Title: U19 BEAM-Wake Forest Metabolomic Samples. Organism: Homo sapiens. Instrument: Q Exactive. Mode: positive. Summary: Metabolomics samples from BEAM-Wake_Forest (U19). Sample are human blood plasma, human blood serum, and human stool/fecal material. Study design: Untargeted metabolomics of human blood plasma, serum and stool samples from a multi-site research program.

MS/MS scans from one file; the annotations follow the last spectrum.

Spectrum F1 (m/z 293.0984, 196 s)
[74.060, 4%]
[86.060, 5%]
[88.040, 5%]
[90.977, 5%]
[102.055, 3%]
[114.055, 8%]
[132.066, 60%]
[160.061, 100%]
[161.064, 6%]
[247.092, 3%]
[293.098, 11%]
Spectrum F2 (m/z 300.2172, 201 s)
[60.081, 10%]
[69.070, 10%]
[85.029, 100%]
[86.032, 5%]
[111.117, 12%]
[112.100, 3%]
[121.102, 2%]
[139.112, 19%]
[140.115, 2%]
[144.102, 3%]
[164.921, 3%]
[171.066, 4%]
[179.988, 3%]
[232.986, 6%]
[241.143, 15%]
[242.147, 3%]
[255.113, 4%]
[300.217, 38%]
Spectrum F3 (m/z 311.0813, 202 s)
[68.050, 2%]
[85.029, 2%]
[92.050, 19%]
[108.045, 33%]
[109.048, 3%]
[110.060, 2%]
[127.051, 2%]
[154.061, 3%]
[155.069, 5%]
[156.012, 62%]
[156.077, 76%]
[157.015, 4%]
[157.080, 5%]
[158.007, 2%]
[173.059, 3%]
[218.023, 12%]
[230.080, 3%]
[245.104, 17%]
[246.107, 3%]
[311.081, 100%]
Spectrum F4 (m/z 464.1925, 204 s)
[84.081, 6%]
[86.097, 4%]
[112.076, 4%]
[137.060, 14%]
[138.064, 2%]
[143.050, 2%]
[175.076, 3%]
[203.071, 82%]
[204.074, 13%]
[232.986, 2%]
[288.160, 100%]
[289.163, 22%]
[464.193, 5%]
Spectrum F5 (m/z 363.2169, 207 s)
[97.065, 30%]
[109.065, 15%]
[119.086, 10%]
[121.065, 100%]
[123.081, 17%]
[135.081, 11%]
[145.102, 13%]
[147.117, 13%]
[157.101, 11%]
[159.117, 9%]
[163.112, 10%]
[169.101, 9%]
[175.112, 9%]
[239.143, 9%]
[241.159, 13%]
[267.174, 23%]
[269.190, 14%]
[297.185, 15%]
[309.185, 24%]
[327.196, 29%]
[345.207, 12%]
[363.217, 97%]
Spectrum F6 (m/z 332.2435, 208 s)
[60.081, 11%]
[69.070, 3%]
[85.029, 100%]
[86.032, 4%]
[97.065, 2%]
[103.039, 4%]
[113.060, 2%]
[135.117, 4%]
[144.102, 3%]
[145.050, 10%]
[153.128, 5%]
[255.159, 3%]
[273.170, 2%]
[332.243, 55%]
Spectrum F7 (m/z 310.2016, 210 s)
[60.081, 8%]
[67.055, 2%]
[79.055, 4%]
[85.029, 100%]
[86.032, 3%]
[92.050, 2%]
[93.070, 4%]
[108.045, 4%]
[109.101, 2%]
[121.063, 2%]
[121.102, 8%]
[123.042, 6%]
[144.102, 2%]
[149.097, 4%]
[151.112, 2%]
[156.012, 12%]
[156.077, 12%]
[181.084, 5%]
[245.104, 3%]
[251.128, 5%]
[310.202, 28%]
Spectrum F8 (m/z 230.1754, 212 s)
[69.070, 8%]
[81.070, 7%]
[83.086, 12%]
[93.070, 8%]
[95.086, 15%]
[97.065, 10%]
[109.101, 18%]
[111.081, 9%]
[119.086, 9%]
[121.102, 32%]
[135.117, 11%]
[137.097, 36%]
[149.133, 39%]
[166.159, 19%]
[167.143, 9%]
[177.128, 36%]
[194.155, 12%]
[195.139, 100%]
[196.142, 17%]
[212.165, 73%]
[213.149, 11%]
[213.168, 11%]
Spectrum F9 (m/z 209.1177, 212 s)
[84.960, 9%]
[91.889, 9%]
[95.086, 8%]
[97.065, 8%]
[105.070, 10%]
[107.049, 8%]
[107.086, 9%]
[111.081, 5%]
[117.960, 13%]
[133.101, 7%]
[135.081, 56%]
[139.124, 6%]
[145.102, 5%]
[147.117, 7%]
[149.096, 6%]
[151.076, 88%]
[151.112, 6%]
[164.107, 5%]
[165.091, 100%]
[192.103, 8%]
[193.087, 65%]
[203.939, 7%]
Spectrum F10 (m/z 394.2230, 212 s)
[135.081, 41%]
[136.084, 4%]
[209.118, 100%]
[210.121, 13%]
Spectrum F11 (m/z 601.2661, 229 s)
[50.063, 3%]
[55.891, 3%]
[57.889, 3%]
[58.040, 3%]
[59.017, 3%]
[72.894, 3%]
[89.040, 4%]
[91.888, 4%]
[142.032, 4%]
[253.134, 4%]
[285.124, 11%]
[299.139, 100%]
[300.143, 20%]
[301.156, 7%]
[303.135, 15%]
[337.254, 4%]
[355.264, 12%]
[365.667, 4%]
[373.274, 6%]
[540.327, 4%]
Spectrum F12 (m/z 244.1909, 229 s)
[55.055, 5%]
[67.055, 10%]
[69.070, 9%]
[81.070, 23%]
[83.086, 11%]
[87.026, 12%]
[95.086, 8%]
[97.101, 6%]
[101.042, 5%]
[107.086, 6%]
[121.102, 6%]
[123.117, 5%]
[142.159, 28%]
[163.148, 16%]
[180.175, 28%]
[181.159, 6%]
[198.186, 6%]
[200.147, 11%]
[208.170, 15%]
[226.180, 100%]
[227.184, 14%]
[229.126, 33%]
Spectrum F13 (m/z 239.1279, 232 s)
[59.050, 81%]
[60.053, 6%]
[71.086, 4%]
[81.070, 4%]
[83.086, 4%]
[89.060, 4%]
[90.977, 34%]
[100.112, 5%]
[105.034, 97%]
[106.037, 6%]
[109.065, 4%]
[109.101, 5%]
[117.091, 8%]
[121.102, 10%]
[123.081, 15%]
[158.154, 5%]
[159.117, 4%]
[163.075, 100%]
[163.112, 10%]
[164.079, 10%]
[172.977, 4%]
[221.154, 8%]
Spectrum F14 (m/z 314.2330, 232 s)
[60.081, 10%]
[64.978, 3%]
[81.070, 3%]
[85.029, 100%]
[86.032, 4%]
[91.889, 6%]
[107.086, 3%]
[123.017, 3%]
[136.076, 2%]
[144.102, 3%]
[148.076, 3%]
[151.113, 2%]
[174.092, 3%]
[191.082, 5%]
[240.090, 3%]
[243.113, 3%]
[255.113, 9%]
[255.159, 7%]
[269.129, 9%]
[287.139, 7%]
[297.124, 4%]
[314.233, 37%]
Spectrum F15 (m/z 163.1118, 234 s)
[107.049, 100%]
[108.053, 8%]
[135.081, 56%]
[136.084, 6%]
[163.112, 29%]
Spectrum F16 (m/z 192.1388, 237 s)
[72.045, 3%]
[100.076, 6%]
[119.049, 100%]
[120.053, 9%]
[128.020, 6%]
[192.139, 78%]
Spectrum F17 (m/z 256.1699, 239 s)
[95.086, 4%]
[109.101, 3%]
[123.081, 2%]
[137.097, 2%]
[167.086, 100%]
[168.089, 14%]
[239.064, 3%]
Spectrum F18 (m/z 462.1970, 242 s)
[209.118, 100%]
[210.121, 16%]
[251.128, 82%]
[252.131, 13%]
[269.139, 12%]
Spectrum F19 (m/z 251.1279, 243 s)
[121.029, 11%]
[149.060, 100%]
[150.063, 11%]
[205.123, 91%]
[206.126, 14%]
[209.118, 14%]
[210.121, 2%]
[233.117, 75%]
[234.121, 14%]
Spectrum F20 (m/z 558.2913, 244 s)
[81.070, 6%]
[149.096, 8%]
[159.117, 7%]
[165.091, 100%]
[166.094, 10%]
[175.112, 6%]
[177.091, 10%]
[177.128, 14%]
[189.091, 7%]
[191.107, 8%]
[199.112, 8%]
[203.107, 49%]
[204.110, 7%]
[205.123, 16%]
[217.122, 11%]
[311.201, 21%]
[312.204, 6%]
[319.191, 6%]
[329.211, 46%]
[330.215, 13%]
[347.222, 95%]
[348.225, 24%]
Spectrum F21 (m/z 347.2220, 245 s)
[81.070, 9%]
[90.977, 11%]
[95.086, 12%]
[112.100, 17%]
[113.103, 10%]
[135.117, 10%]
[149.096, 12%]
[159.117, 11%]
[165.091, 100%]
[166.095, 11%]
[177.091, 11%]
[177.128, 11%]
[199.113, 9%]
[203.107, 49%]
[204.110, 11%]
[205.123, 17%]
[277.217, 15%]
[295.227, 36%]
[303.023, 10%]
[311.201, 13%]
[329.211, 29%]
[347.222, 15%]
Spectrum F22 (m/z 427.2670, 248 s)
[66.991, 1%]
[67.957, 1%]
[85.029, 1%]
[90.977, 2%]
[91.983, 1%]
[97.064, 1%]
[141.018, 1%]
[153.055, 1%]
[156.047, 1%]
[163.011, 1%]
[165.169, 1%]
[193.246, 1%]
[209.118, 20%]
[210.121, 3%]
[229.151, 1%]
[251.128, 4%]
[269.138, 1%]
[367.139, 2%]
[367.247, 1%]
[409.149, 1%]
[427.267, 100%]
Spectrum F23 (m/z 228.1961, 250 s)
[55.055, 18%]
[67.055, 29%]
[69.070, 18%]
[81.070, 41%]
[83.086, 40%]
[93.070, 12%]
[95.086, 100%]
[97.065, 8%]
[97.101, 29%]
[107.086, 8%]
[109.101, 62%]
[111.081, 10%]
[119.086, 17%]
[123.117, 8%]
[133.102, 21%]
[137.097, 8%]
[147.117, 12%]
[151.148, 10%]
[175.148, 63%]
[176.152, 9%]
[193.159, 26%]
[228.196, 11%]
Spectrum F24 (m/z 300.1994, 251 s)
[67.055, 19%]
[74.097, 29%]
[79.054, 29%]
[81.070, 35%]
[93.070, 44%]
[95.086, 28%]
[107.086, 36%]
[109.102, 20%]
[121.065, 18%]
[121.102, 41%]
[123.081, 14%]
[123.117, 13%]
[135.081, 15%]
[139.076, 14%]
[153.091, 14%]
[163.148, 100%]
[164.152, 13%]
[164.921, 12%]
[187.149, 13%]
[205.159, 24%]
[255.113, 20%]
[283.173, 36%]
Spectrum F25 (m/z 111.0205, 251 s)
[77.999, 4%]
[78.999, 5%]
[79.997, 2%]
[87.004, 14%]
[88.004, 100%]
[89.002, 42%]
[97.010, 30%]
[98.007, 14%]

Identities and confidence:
F1 (293.0984): Putatively EDTA (C10H16N2O8, [M+H]+): O=C(O)CN(CCN(CC(=O)O)CC(=O)O)CC(=O)O. Belongs to Organic acids and derivatives > Carboxylic acids and derivatives.
Assigned peaks: 293.098 = C10H17N2O8+ precursor | 247.092 = C9H15N2O6+ (CH2O2 lost) | 160.061 = C6H10NO4+ (piece *CCN(CC(=O)O)CC(=O)O) | 132.066 = C5H10NO3+ | 114.055 = C5H8NO2+ | 102.055 = C4H8NO2+ | 88.040 = C3H6NO2+ | 86.060 = C4H8NO+ | 74.060 = C3H8NO+
F2 (300.2172): Lipid: CAR 9:1 (C16H29NO4, [M+H]+).
Assigned peaks: 300.217 = C16H30NO4+ precursor | 241.143 = C13H21O4+ (C3H9N lost) | 139.112 = C9H15O+ | 111.117 = C8H15+ | 85.029 = C4H5O2+ | 69.070 = C5H9+ | 60.081 = C3H10N+
F3 (311.0813): Level 2: Sulfadimethoxine | C12H14N4O4S | [M+H]+ | COc1cc(NS(=O)(=O)c2ccc(N)cc2)nc(OC)n1 Ambiguous: Sulfadoxine (COc1ncnc(NS(=O)(=O)c2ccc(N)cc2)c1OC) fits too. Belongs to Benzene and substituted derivatives.
Assigned peaks: 311.081 = C12H15N4O4S+ precursor | 245.104 = C12H13N4O2+ (H2O2S lost) | 218.023 = C6H8N3O4S+ (C6H7N lost) | 156.077 = C6H10N3O2+ | 156.012 = C6H6NO2S+ | 154.061 = C6H8N3O2+ | 127.051 = C5H7N2O2+ | 110.060 = C6H8NO+ | 108.045 = C6H6NO+ | 92.050 = C6H6N+
F4 (464.1925): Ion C23H30NO9+, likely [M+H]+ of C23H29NO9; structure open. (p = 0.97).
Assigned peaks: 464.193 = C23H30NO9+ precursor | 288.160 = C17H22NO3+ | 203.071 = C12H11O3+ | 137.060 = C8H9O2+ | 84.081 = C5H10N+
Possible structures for C23H29NO9 [M+H]+ (probability): COc1cc(C=CC=CC(=O)N2CCCCC2)ccc1OC1OC(C(=O)O)C(O)C(O)C1O (in silico): 21% | COc1ccc(C=CC=CC(=O)N2CCCCC2)cc1OC1OC(C(=O)O)C(O)C(O)C1O (in silico): 3% | something else: 76%
F5 (363.2169): Hydrocortisone, C21H30O5, [M+H]+, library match (level 2). SMILES CC12CCC(=O)C=C1CCC1C2C(O)CC2(C)C1CCC2(O)C(=O)CO.
Assigned peaks: 363.217 = C21H31O5+ precursor | 345.207 = C21H29O4+ (H2O lost) | 327.196 = C21H27O3+ (2 H2O lost) | 309.185 = C21H25O2+ (3 H2O lost) | 297.185 = C20H25O2+ (CH6O3 lost) | 269.190 = C19H25O+ (C2H6O4 lost) | 267.174 = C19H23O+ (C2H8O4 lost) | 241.159 = C17H21O+ | 175.112 = C12H15O+ | 169.101 = C13H13+ | 163.112 = C11H15O+ | 159.117 = C12H15+ | 157.101 = C12H13+ | 147.117 = C11H15+ | 145.102 = C11H13+ | 135.081 = C9H11O+ | 123.081 = C8H11O+ | 121.065 = C8H9O+ | 119.086 = C9H11+ | 109.065 = C7H9O+ | 97.065 = C6H9O+
F6 (332.2435): Fragments are those of a acylcarnitine. Mass fits CAR 10:0;O, C17H33NO5, as [M+H]+.
Assigned peaks: 332.243 = C17H34NO5+ precursor | 153.128 = C10H17O+ | 145.050 = C6H9O4+ | 85.029 = C4H5O2+ | 60.081 = C3H10N+
F7 (310.2016): Lipid: CAR 10:3 (C17H27NO4, [M+H]+).
Assigned peaks: 310.202 = C17H28NO4+ precursor | 251.128 = C14H19O4+ (C3H9N lost) | 121.102 = C9H13+ | 108.045 = C6H6NO+ | 85.029 = C4H5O2+ | 60.081 = C3H10N+
F8 (230.1754): Composition C12H24NO3+; not identified further. (p = 1.00).
Assigned peaks: 213.149 = C12H21O3+ (NH3 lost) | 212.165 = C12H22NO2+ (H2O lost) | 195.139 = C12H19O2+ (H2O + NH3 lost) | 194.155 = C12H20NO+ (2 H2O lost) | 177.128 = C12H17O+ (2 H2O + NH3 lost) | 167.143 = C11H19O+ (CH5NO2 lost) | 166.159 = C11H20N+ (CH2O2 + H2O lost) | 149.133 = C11H17+ (CH7NO3 lost) | 137.097 = C9H13O+ (C3H11NO2 lost) | 135.117 = C10H15+ (C2H9NO3 lost) | 121.102 = C9H13+ | 119.086 = C9H11+ | 111.081 = C7H11O+ | 109.101 = C8H13+ | 97.065 = C6H9O+ | 95.086 = C7H11+ | 93.070 = C7H9+ | 83.086 = C6H11+ | 81.070 = C6H9+ | 69.070 = C5H9+
F9 (209.1177): Composition C12H17O3+; not identified further.
Assigned peaks: 193.087 = C11H13O3+ (CH4 lost) | 165.091 = C10H13O2+ (C2H4O lost) | 151.112 = C10H15O+ (C2H2O2 lost) | 151.076 = C9H11O2+ (C3H6O lost) | 149.096 = C10H13O+ (C2H4O2 lost) | 147.117 = C11H15+ (CH2O3 lost) | 145.102 = C11H13+ (CH2O2 + H2O lost) | 135.081 = C9H11O+ (C3H6O2 lost) | 133.101 = C10H13+ (C2H4O3 lost) | 111.081 = C7H11O+ (C5H6O2 lost) | 107.086 = C8H11+ | 107.049 = C7H7O+ | 105.070 = C8H9+ | 97.065 = C6H9O+ | 95.086 = C7H11+
F10 (394.2230): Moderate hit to Bisphenol A bis(2,3-dihydroxypropyl) ether, CC(C)(c1ccc(OCC(O)CO)cc1)c1ccc(OCC(O)CO)cc1; C21H28O6 as [M+NH4]+. The formula is firmer than the structure.
Assigned peaks: 209.118 = C12H17O3+ | 135.081 = C9H11O+
F11 (601.2661): Ion C33H37N4O7+, likely [M+H]+ of C33H36N4O7; structure open. Likely class: Tetrapyrroles and derivatives.
Assigned peaks: 303.135 = C16H19N2O4+ | 301.156 = C17H21N2O3+ | 299.139 = C17H19N2O3+ | 285.124 = C16H17N2O3+ | 253.134 = C16H17N2O+
F12 (244.1909): Ion C13H26NO3+, likely [M+H]+ of C13H25NO3; structure open. Likely class: Fatty Acyls. (p = 0.94).
Assigned peaks: 226.180 = C13H24NO2+ (H2O lost) | 208.170 = C13H22NO+ (2 H2O lost) | 198.186 = C12H24NO+ (CH2O2 lost) | 181.159 = C12H21O+ (CH5NO2 lost) | 180.175 = C12H22N+ (CH2O2 + H2O lost) | 163.148 = C12H19+ (CH7NO3 lost) | 142.159 = C9H20N+ | 123.117 = C9H15+ | 121.102 = C9H13+ | 107.086 = C8H11+ | 97.101 = C7H13+ | 95.086 = C7H11+ | 83.086 = C6H11+ | 81.070 = C6H9+ | 69.070 = C5H9+ | 67.055 = C5H7+ | 55.055 = C4H7+
Possible structures for C13H25NO3 [M+H]+ (probability): 13-amino-13-oxotridecanoic acid, NC(=O)CCCCCCCCCCCC(=O)O (in silico): 21% | something else: 79%
F13 (239.1279): Ion C13H19O4+, likely [M+H]+ of C13H18O4; structure open. Likely class: Benzene and substituted derivatives.
Assigned peaks: 163.112 = C11H15O+ (C2H4O3 lost) | 163.075 = C10H11O2+ (C3H8O2 lost) | 159.117 = C12H15+ (CH4O4 lost) | 123.081 = C8H11O+ | 121.102 = C9H13+ | 117.091 = C6H13O2+ | 109.101 = C8H13+ | 109.065 = C7H9O+ | 105.034 = C7H5O+ | 89.060 = C4H9O2+ | 59.050 = C3H7O+
Possible structures for C13H18O4 [M+H]+ (probability): 1-(1-hydroxypropan-2-yloxy)propan-2-yl benzoate, CC(CO)OCC(C)OC(=O)c1ccccc1: 5% | 3-(3-hydroxypropoxy)propyl benzoate, O=C(OCCCOCCCO)c1ccccc1: 4% | 1-(2-hydroxypropoxy)propan-2-yl benzoate, CC(O)COCC(C)OC(=O)c1ccccc1: 3% | something else: 88%
F14 (314.2330): Lipid: CAR 10:1 (C17H31NO4, [M+H]+).
Assigned peaks: 314.233 = C17H32NO4+ precursor | 255.159 = C14H23O4+ (C3H9N lost) | 85.029 = C4H5O2+ | 60.081 = C3H10N+
F15 (163.1118): Composition C11H15O+; not identified further. (p = 1.00).
Assigned peaks: 163.112 = C11H15O+ precursor | 135.081 = C9H11O+ (C2H4 lost) | 107.049 = C7H7O+ (C4H8 lost)
Possible structures for C11H16O2 [M+H-H2O]+ (probability): 1-(4-ethoxyphenyl)propan-1-ol, CCOc1ccc(C(O)CC)cc1: 18% | something else: 82%
F16 (192.1388): Composition C12H18NO+; not identified further. Likely class: Benzene and substituted derivatives. (p = 1.00).
Assigned peaks: 192.139 = C12H18NO+ precursor | 119.049 = C8H7O+ (C4H11N lost) | 100.076 = C5H10NO+ (C7H8 lost)
F17 (256.1699): Composition C17H22NO+; not identified further. (p = 1.00).
Assigned peaks: 167.086 = C13H11+ (C4H11NO lost)
F18 (462.1970): Ion C20H32NO11+, likely [M+NH4]+ of C20H28O11; structure open. (p = 0.99).
Assigned peaks: 269.139 = C14H21O5+ | 251.128 = C14H19O4+ | 209.118 = C12H17O3+
F19 (251.1279): Composition C14H19O4+; not identified further. Likely class: Organooxygen compounds. (p = 1.00).
Assigned peaks: 233.117 = C14H17O3+ (H2O lost) | 209.118 = C12H17O3+ (C2H2O lost) | 205.123 = C13H17O2+ (CH2O2 lost) | 149.060 = C9H9O2+ | 121.029 = C7H5O2+
F20 (558.2913): Ion C27H44NO11+, likely [M+NH4]+ of C27H40O11; structure open.
Assigned peaks: 347.222 = C21H31O4+ | 329.211 = C21H29O3+ | 319.191 = C19H27O4+ | 217.122 = C14H17O2+ | 205.123 = C13H17O2+ | 203.107 = C13H15O2+ | 199.112 = C14H15O+ | 191.107 = C12H15O2+ | 189.091 = C12H13O2+ | 177.128 = C12H17O+ | 177.091 = C11H13O2+ | 175.112 = C12H15O+ | 165.091 = C10H13O2+ | 159.117 = C12H15+ | 149.096 = C10H13O+ | 81.070 = C6H9+
F21 (347.2220): Composition C21H31O4+; not identified further.
Assigned peaks: 347.222 = C21H31O4+ precursor | 329.211 = C21H29O3+ (H2O lost) | 311.201 = C21H27O2+ (2 H2O lost) | 277.217 = C18H29O2+ (C3H2O2 lost) | 205.123 = C13H17O2+ | 203.107 = C13H15O2+ | 199.113 = C14H15O+ | 177.128 = C12H17O+ | 177.091 = C11H13O2+ | 165.091 = C10H13O2+ | 159.117 = C12H15+ | 149.096 = C10H13O+ | 135.117 = C10H15+ | 95.086 = C7H11+ | 81.070 = C6H9+
F22 (427.2670): Ion C21H40NaO7+, likely [M+Na]+ of C21H40O7; structure open. Likely class: Fatty Acyls. Another ion of the same compound would help confirm this. (p = 0.91).
Assigned peaks: 427.267 = C21H40NaO7+ precursor | 367.247 = C19H36NaO5+ (C2H4O2 lost) | 209.118 = C12H17O3+ | 153.055 = C8H9O3+ | 141.018 = C6H5O4+ | 85.029 = C4H5O2+
F23 (228.1961): Composition C13H26NO2+; not identified further. Likely class: Fatty Acyls.
Assigned peaks: 228.196 = C13H26NO2+ precursor | 193.159 = C13H21O+ (H2O + NH3 lost) | 175.148 = C13H19+ (2 H2O + NH3 lost) | 151.148 = C11H19+ (C2H7NO2 lost) | 147.117 = C11H15+ (C2H11NO2 lost) | 133.102 = C10H13+ (C3H13NO2 lost) | 123.117 = C9H15+ | 119.086 = C9H11+ | 111.081 = C7H11O+ | 109.101 = C8H13+ | 107.086 = C8H11+ | 97.101 = C7H13+ | 97.065 = C6H9O+ | 95.086 = C7H11+ | 93.070 = C7H9+ | 83.086 = C6H11+ | 81.070 = C6H9+ | 69.070 = C5H9+ | 67.055 = C5H7+ | 55.055 = C4H7+
F24 (300.1994): Composition C16H30NO2S+; not identified further.
Assigned peaks: 283.173 = C16H27O2S+ (NH3 lost) | 205.159 = C14H21O+ (C2H9NOS lost) | 187.149 = C14H19+ | 163.148 = C12H19+ | 153.091 = C9H13O2+ | 139.076 = C8H11O2+ | 135.081 = C9H11O+ | 123.117 = C9H15+ | 123.081 = C8H11O+ | 121.102 = C9H13+ | 121.065 = C8H9O+ | 109.102 = C8H13+ | 107.086 = C8H11+ | 95.086 = C7H11+ | 93.070 = C7H9+ | 81.070 = C6H9+ | 79.054 = C6H7+ | 74.097 = C4H12N+ | 67.055 = C5H7+
F25 (111.0205): No confident match or formula.
